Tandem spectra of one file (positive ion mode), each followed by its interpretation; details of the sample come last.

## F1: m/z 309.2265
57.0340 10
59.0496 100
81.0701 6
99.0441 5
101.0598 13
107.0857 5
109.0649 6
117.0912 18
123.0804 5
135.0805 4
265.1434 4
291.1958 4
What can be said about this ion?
Likely formula C15H32O6 ([M+H]+, ion C15H33O6+). Retention time: 2.5 min.
Possible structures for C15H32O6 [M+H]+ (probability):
0.18 PPG (5), CC(O)COC(C)COC(C)COC(C)COC(C)CO
0.82 something else
Annotated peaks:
135.0805 C9H11O+
123.0804 C8H11O+
117.0912 C6H13O2+
109.0649 C7H9O+
107.0857 C8H11+
101.0598 C5H9O2+
99.0441 C5H7O2+
81.0701 C6H9+
59.0496 C3H7O+
57.0340 C3H5O+

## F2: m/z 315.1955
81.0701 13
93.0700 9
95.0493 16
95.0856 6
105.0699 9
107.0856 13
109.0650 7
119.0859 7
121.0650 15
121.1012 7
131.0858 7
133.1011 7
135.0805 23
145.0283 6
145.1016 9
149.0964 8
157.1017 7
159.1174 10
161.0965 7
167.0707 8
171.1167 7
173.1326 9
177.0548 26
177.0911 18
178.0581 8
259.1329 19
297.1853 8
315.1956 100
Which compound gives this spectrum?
Ion formula C20H27O3+; adduct and structure open. Retention time: 2.5 min.
Annotated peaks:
315.1956 precursor
297.1853 C20H25O2+ (loss of H2O)
259.1329 C16H19O3+ (loss of C4H8)
177.0911 C11H13O2+
177.0548 C10H9O3+
173.1326 C13H17+
171.1167 C13H15+
167.0707 C9H11O3+
161.0965 C11H13O+
159.1174 C12H15+
157.1017 C12H13+
149.0964 C10H13O+
145.1016 C11H13+
145.0283 C9H5O2+
135.0805 C9H11O+
133.1011 C10H13+
131.0858 C10H11+
121.0650 C8H9O+
119.0859 C9H11+
109.0650 C7H9O+
107.0856 C8H11+
105.0699 C8H9+
95.0856 C7H11+
95.0493 C6H7O+
93.0700 C7H9+
81.0701 C6H9+

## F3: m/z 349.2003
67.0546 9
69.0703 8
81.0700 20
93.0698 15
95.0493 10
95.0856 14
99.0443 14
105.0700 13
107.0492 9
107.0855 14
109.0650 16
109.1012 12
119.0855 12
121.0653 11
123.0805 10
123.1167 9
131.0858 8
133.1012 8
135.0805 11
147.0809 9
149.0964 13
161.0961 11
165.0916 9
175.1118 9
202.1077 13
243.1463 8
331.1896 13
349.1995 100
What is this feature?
Ion formula C20H29O5+; adduct and structure open. Retention time: 2.5 min.
Annotated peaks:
349.1995 precursor
331.1896 C20H27O4+ (loss of H2O)
175.1118 C12H15O+
165.0916 C10H13O2+
161.0961 C11H13O+
149.0964 C10H13O+
147.0809 C10H11O+
135.0805 C9H11O+
133.1012 C10H13+
131.0858 C10H11+
123.1167 C9H15+
123.0805 C8H11O+
121.0653 C8H9O+
119.0855 C9H11+
109.1012 C8H13+
109.0650 C7H9O+
107.0855 C8H11+
107.0492 C7H7O+
105.0700 C8H9+
99.0443 C5H7O2+
95.0856 C7H11+
95.0493 C6H7O+
93.0698 C7H9+
81.0700 C6H9+
69.0703 C5H9+
67.0546 C5H7+

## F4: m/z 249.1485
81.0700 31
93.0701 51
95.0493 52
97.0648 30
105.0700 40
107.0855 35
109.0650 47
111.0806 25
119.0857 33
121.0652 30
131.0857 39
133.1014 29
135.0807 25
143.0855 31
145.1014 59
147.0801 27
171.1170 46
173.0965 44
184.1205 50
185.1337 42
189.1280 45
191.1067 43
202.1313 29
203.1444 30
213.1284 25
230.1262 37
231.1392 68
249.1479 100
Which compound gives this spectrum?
Ion formula C15H21O3+; adduct and structure open. Retention time: 2.6 min.
Annotated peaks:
249.1479 precursor
231.1392 C15H19O2+ (loss of H2O)
213.1284 C15H17O+ (loss of 2 H2O)
203.1444 C14H19O+ (loss of CH2O2)
191.1067 C12H15O2+ (loss of C3H6O)
189.1280 C13H17O+ (loss of C2H4O2)
185.1337 C14H17+ (loss of CH2O2 + H2O)
173.0965 C12H13O+ (loss of C3H8O2)
171.1170 C13H15+ (loss of C2H6O3)
147.0801 C10H11O+
145.1014 C11H13+
143.0855 C11H11+
135.0807 C9H11O+
133.1014 C10H13+
131.0857 C10H11+
121.0652 C8H9O+
119.0857 C9H11+
111.0806 C7H11O+
109.0650 C7H9O+
107.0855 C8H11+
105.0700 C8H9+
97.0648 C6H9O+
95.0493 C6H7O+
93.0701 C7H9+
81.0700 C6H9+

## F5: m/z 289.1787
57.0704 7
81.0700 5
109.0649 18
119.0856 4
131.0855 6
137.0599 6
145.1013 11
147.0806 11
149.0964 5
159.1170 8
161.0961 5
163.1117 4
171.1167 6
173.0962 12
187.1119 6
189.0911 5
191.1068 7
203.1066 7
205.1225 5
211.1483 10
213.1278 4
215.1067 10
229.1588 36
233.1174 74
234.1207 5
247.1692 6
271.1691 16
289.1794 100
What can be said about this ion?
Ion formula C18H25O3+; adduct and structure open. Retention time: 2.6 min.
Annotated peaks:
289.1794 precursor
271.1691 C18H23O2+ (loss of H2O)
247.1692 C16H23O2+ (loss of C2H2O)
233.1174 C14H17O3+ (loss of C4H8)
229.1588 C16H21O+ (loss of C2H4O2)
215.1067 C14H15O2+ (loss of C4H10O)
213.1278 C15H17O+ (loss of C3H8O2)
211.1483 C16H19+ (loss of C2H6O3)
205.1225 C13H17O2+ (loss of C5H8O)
203.1066 C13H15O2+ (loss of C5H10O)
191.1068 C12H15O2+ (loss of C6H10O)
189.0911 C12H13O2+
187.1119 C13H15O+
173.0962 C12H13O+
171.1167 C13H15+
163.1117 C11H15O+
161.0961 C11H13O+
159.1170 C12H15+
149.0964 C10H13O+
147.0806 C10H11O+
145.1013 C11H13+
137.0599 C8H9O2+
131.0855 C10H11+
119.0856 C9H11+
109.0649 C7H9O+
81.0700 C6H9+
57.0704 C4H9+

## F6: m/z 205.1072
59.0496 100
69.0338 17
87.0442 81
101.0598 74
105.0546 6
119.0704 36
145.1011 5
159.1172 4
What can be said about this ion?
Likely formula C9H16O5 ([M+H]+, ion C9H17O5+). Retention time: 2.6 min.
Possible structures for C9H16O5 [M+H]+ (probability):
0.11 [(2R)-4-methoxy-4-oxobutan-2-yl] (3R)-3-hydroxybutanoate, COC(=O)CC(C)OC(=O)CC(C)O (in silico)
0.89 something else
Annotated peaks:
119.0704 C5H11O3+ (loss of C4H6O2)
105.0546 C4H9O3+
101.0598 C5H9O2+
87.0442 C4H7O2+
69.0338 C4H5O+
59.0496 C3H7O+

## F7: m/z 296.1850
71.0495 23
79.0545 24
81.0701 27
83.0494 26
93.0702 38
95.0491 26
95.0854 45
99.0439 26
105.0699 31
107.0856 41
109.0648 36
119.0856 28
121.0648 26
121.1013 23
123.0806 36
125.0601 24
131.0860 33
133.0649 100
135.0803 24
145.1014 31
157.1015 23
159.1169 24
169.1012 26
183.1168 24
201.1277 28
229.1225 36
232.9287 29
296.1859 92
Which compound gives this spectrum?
Likely formula C16H22O4 ([M+NH4]+, ion C16H26NO4+). Retention time: 2.6 min.
Possible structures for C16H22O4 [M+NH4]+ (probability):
0.09 Dihydrobipolaroxin B, C=C1COC2(OC)C=C3C=CC(O)C(C)C3(C)CC12O
0.03 Hyrtiosenolide B, C=C1C(C)(O)CC2CC1(C)CCC1=CC(=O)OC12OC
0.88 something else
Annotated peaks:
296.1859 precursor
229.1225 C15H17O2+ (loss of CH9NO2)
201.1277 C14H17O+ (loss of C2H9NO3)
183.1168 C14H15+
169.1012 C13H13+
159.1169 C12H15+
157.1015 C12H13+
145.1014 C11H13+
135.0803 C9H11O+
133.0649 C9H9O+
131.0860 C10H11+
125.0601 C7H9O2+
123.0806 C8H11O+
121.0648 C8H9O+
119.0856 C9H11+
109.0648 C7H9O+
107.0856 C8H11+
105.0699 C8H9+
99.0439 C5H7O2+
95.0854 C7H11+
95.0491 C6H7O+
93.0702 C7H9+
83.0494 C5H7O+
81.0701 C6H9+
79.0545 C6H7+
71.0495 C4H7O+

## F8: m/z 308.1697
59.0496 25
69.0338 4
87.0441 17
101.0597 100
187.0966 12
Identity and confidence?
Likely formula C13H22O7 ([M+NH4]+, ion C13H26NO7+). Retention time: 2.6 min.
Possible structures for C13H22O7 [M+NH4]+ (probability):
0.34 COC(=O)CC(C)OC(=O)CC(C)OC(=O)CC(C)O
0.04 3-[3-(4-hydroxybutanoyloxy)pentanoyloxy]butanoic acid, CCC(CC(=O)OC(C)CC(=O)O)OC(=O)CCCO
0.62 something else
Annotated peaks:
187.0966 C9H15O4+
101.0597 C5H9O2+
87.0441 C4H7O2+
69.0338 C4H5O+
59.0496 C3H7O+

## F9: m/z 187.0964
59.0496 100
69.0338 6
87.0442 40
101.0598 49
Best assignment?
Ion formula C9H15O4+; adduct and structure open. Retention time: 2.6 min.
Annotated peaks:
101.0598 C5H9O2+ (loss of C4H6O2)
87.0442 C4H7O2+
69.0338 C4H5O+
59.0496 C3H7O+

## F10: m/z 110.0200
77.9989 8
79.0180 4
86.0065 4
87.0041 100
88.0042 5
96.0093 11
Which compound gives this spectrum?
Unassigned. Retention time: 2.6 min.

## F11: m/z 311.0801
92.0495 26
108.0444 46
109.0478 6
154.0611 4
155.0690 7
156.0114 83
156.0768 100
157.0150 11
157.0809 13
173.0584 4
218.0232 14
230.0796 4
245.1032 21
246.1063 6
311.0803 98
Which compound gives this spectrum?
Sulfadimethoxine, C12H14N4O4S, [M+H]+, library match (level 2). SMILES COc1cc(NS(=O)(=O)c2ccc(N)cc2)nc(OC)n1 Could also be Sulfadoxine (COc1ncnc(NS(=O)(=O)c2ccc(N)cc2)c1OC). Belongs to Benzenoids / Benzene and substituted derivatives. Retention time: 2.6 min.
Annotated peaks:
311.0803 precursor
245.1032 C12H13N4O2+ (loss of H2O2S)
218.0232 C6H8N3O4S+ (loss of C6H7N)
156.0768 C6H10N3O2+
156.0114 C6H6NO2S+
154.0611 C6H8N3O2+
108.0444 C6H6NO+
92.0495 C6H6N+

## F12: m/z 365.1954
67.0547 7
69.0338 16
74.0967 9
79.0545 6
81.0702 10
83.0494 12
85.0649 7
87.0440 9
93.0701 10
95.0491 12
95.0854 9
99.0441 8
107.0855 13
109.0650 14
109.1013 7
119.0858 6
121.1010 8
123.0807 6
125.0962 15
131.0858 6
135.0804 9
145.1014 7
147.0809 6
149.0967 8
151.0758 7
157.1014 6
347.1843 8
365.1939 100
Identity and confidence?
Ion formula C20H29O6+; adduct and structure open. Retention time: 2.6 min.
Annotated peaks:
365.1939 precursor
347.1843 C20H27O5+ (loss of H2O)
157.1014 C12H13+
151.0758 C9H11O2+
149.0967 C10H13O+
147.0809 C10H11O+
145.1014 C11H13+
135.0804 C9H11O+
131.0858 C10H11+
125.0962 C8H13O+
123.0807 C8H11O+
119.0858 C9H11+
109.1013 C8H13+
109.0650 C7H9O+
107.0855 C8H11+
99.0441 C5H7O2+
95.0854 C7H11+
95.0491 C6H7O+
93.0701 C7H9+
87.0440 C4H7O2+
85.0649 C5H9O+
83.0494 C5H7O+
81.0702 C6H9+
79.0545 C6H7+
69.0338 C4H5O+
67.0547 C5H7+

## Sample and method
Source given for the study: environmental samples
MS platform: Q Exactive
Study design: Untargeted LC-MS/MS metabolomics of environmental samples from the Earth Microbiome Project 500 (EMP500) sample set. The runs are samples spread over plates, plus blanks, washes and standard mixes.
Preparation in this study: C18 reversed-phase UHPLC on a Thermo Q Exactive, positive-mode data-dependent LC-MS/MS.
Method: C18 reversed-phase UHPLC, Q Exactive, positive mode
Study: EMP 500 Metabolomics
